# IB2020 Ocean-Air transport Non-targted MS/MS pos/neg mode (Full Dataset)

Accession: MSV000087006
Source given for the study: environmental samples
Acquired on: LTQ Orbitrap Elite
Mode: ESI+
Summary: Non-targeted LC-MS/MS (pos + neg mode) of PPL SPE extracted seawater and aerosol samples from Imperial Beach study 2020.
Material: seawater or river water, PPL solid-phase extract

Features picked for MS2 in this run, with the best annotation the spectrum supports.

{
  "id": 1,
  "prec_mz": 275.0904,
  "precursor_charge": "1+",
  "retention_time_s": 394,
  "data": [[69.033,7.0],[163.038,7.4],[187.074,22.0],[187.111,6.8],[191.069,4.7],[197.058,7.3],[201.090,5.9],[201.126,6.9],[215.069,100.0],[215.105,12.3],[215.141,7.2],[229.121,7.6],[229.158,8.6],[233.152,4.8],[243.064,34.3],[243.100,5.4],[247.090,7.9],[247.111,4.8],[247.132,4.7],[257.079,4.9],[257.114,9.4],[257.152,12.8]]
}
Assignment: Composition C15H15O5+; not identified further. Estimated probability 1.00.

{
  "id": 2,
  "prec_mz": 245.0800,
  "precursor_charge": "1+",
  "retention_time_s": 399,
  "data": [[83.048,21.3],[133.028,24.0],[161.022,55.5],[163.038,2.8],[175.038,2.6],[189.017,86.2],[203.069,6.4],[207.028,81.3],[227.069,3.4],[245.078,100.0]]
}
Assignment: Ion C14H13O4+, likely [M+H]+ of C14H12O4; structure open. Class: Coumarins and derivatives. Estimated probability 0.99.
Structure candidates for C14H12O4 [M+H]+, most likely first: CC1(C)CC(=O)c2c(ccc3ccc(=O)oc23)O1 (in silico) (12%) | Graveolone, CC1(C)CC(=O)c2cc3ccc(=O)oc3cc2O1 (6%) | 2,2-dimethyl-3H-pyrano[2,3-f]chromene-4,8-dione, CC1(C)CC(=O)c2ccc3oc(=O)ccc3c2O1 (4%) | not listed (78%)

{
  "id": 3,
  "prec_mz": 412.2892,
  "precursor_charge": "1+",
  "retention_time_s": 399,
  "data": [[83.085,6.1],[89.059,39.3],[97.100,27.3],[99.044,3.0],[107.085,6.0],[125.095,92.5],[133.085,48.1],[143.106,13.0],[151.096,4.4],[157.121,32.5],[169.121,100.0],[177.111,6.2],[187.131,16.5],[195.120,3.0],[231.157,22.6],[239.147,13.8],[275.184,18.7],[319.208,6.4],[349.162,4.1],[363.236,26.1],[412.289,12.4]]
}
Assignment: Main product ions: 169.121 C10H17O2+, 133.085 C6H13O3+, 125.095 C8H13O+, 89.059 C4H9O2+. Ion C19H42NO8+, likely [M+NH4]+ of C19H38O8; structure open. Estimated probability 0.99.

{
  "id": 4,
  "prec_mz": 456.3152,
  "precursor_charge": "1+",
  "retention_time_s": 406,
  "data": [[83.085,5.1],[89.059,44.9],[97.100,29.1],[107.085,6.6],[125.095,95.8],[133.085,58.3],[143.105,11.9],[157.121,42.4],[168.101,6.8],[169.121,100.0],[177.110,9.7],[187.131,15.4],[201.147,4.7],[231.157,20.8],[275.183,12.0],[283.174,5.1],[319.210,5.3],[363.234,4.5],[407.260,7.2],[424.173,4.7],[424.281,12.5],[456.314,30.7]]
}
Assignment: Ion C21H46NO9+, likely [M+NH4]+ of C21H42O9; structure open. Estimated probability 0.98.

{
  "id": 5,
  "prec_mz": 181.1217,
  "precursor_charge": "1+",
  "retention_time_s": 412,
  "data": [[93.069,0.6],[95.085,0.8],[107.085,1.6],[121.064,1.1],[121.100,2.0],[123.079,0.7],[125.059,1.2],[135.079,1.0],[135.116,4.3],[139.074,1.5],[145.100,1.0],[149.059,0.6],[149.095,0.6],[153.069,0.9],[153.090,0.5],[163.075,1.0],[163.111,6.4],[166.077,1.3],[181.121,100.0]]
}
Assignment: Composition C11H17O2+; not identified further. Estimated probability 1.00.
Structure candidates for C11H16O2 [M+H]+, most likely first: Dihydroactinidiolide, CC1(C)CCCC2(C)OC(=O)C=C12 (27%) | 4,4-dimethyl-2-(2-oxopropyl)cyclohex-2-en-1-one, CC(=O)CC1=CC(C)(C)CCC1=O (3%) | not listed (70%)
